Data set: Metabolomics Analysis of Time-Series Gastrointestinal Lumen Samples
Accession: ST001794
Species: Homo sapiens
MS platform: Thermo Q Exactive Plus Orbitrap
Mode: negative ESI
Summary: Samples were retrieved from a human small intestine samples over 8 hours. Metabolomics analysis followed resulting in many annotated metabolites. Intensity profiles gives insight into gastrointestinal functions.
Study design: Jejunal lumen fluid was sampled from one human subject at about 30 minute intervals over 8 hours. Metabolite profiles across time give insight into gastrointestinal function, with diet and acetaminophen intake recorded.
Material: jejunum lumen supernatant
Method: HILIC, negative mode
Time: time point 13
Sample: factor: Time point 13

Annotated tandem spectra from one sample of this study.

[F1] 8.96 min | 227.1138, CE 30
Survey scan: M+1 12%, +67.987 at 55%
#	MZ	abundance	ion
1	98.0228	3
2	112.0499	98	C4H6N3O- (loss of C5H9NO2)
3	114.0545	4
4	131.0812	17	C5H11N2O2- (loss of C4H4N2O)
5	181.1080	4	C8H13N4O- (loss of CH2O2)
6	197.1275	7
7	197.1502	19
8	209.1032	75	C9H13N4O2- (loss of H2O)
9	227.1140	100	C9H15N4O3- (precursor)
Result: Tentative composition C9H15N4O3-. This ion alone may not settle the call.

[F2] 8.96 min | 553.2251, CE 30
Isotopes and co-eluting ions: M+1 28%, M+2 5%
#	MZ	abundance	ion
1	113.0338	11	C4H5N2O2-
2	131.0442	6	C4H7N2O3-
3	156.0767	9	C6H10N3O2-
4	203.0815	6	C11H11N2O2-
5	213.0972	13
6	220.1075	14	C11H14N3O2-
7	259.1185	11	C13H15N4O2-
8	277.1296	32
9	392.1587	9	C22H22N3O4- (loss of CH11N3O6)
10	417.1883	17
11	422.1665	6
12	449.1771	45	C19H25N6O7- (loss of C4H8O3)
13	479.1896	34
14	491.1879	6	C21H27N6O8- (loss of C2H6O2)
15	509.1995	36
16	523.2126	11	C22H31N6O9- (loss of CH2O)
17	535.2157	5
18	553.2249	100	C23H33N6O10- (precursor)
Result: Composition C23H33N6O10-; not identified further. Likely class: Polypeptides.

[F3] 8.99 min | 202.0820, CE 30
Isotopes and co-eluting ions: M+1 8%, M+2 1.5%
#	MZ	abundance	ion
1	58.0282	3
2	88.0388	100	C3H6NO2- (loss of C4H6N2O2)
3	98.0231	14	C4H4NO2- (loss of C3H8N2O2)
4	99.0546	8	C4H7N2O- (loss of C3H5NO3)
5	101.0703	3
6	113.0340	36	C4H5N2O2- (loss of C3H7NO2)
7	168.0288	9
8	185.0553	21	C7H9N2O4- (loss of NH3)
9	202.0822	17	C7H12N3O4- (precursor)
Result: Composition C7H12N3O4-; not identified further. May be an in-source fragment.

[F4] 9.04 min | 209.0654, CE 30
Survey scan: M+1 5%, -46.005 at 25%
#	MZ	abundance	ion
1	57.0331	17	C3H5O- (loss of C4H8O6)
2	59.0123	26	C2H3O2- (loss of C5H10O5)
3	71.0123	8	C3H3O2- (loss of C4H10O5)
4	85.0278	61	C4H5O2- (loss of C3H8O5)
5	87.0073	22	C3H3O3- (loss of C4H10O4)
6	89.0233	6	C3H5O3- (loss of C4H8O4)
7	101.0230	5	C4H5O3- (loss of C3H8O4)
8	116.0942	4
9	129.0178	31	C5H5O4- (loss of C2H8O3)
10	191.0556	7	C7H11O6- (loss of H2O)
11	199.0050	9
12	209.0657	100	C7H13O7- (precursor)
Result: Composition C7H13O7-; not identified further.

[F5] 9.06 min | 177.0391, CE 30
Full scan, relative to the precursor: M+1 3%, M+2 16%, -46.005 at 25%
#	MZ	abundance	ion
1	59.0124	6	C2H3O2- (loss of C4H6O4)
2	71.0124	5	C3H3O2- (loss of C3H6O4)
3	71.0486	4
4	72.9915	21	C2HO3- (loss of C4H8O3)
5	75.0071	68	C2H3O3- (loss of C4H6O3)
6	85.0277	9	C4H5O2- (loss of C2H4O4)
7	87.0072	75	C3H3O3- (loss of C3H6O3)
8	89.0229	100	C3H5O3- (loss of C3H4O3)
9	97.0278	42	C5H5O2- (loss of CH4O4)
10	101.0227	6	C4H5O3- (loss of C2H4O3)
11	103.0025	6	C3H3O4- (loss of C3H6O2)
12	105.0177	4	C3H5O4- (loss of C3H4O2)
13	115.0386	18	C5H7O3- (loss of CH2O3)
14	129.0177	7	C5H5O4- (loss of CH4O2)
15	131.0335	5	C5H7O4- (loss of CH2O2)
16	141.0180	22	C6H5O4- (loss of 2 H2O)
17	159.0283	64	C6H7O5- (loss of H2O)
18	177.0389	87	C6H9O6- (precursor)
Result: Composition C6H9O6-; not identified further.

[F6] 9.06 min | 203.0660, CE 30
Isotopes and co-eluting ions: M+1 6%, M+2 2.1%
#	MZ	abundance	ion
1	71.0122	10	C3H3O2- (loss of C4H8N2O3)
2	87.0548	100	C3H7N2O- (loss of C4H4O4)
3	88.0388	86	C3H6NO2- (loss of C4H5NO3)
4	115.0021	35	C4H3O4- (loss of C3H8N2O)
5	115.0863	12	C5H11N2O- (loss of C2O4)
6	141.0656	4	C6H9N2O2- (loss of CH2O3)
7	159.0759	68	C6H11N2O3- (loss of CO2)
8	167.0445	8	C7H7N2O3- (loss of 2 H2O)
9	185.0556	10	C7H9N2O4- (loss of H2O)
10	203.0663	58	C7H11N2O5- (precursor)
Result: Composition C7H11N2O5-; not identified further. Likely class: Carboxylic acids and derivatives.

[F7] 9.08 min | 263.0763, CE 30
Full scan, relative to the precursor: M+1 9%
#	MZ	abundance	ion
1	59.0123	100	C2H3O2-
2	61.9635	2
3	70.9835	2
4	71.0123	55	C3H3O2- (loss of C7H12O6)
5	85.0282	4	C4H5O2- (loss of C6H10O6)
6	89.0228	55	C3H5O3- (loss of C7H10O5)
7	93.0334	4	C6H5O- (loss of C4H10O7)
8	101.0228	26	C4H5O3- (loss of C6H10O5)
9	113.0227	19	C5H5O3- (loss of C5H10O5)
10	119.0336	11	C4H7O4- (loss of C6H8O4)
11	173.0439	20	C7H9O5- (loss of C3H6O3)
12	263.0777	11
Result: Composition C10H15O8-; not identified further.

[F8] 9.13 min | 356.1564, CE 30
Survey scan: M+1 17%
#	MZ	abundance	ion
1	74.0232	47	C2H4NO2-
2	113.0703	39	C5H9N2O-
3	126.0178	35	C5H4NO3-
4	127.0496	42	C5H7N2O2-
5	128.0337	6	C5H6NO3-
6	137.0703	4	C7H9N2O-
7	153.0656	35	C7H9N2O2-
8	167.0441	6	C7H7N2O3- (loss of C7H15N3O3)
9	171.0762	13	C7H11N2O3- (loss of C7H11N3O3)
10	180.0758	4	C8H10N3O2- (loss of C6H12N2O4)
11	184.1069	12	C8H14N3O2- (loss of C6H8N2O4)
12	202.0806	6	C7H12N3O4- (loss of C7H10N2O2)
13	202.2383	5
14	241.1305	6
15	263.1145	4	C12H15N4O3- (loss of C2H7NO3)
16	281.1241	41
17	312.1668	6	C13H22N5O4- (loss of CO2)
18	356.1567	100	C14H22N5O6- (precursor)
Result: C14H22N5O6-; most likely C14H23N5O6 as [M-H]-. No structure assigned. Likely class: Polypeptides.
Structure candidates for C14H23N5O6 [M-H]-, most likely first: NC(=O)CCC(NC(=O)CNC(=O)C1CCCN1)C(=O)NCC(=O)O (in silico): 0.12 | NCC(=O)N1CCCC1C(=O)NC(CCC(N)=O)C(=O)NCC(=O)O (in silico): 0.04 | not listed: 0.84
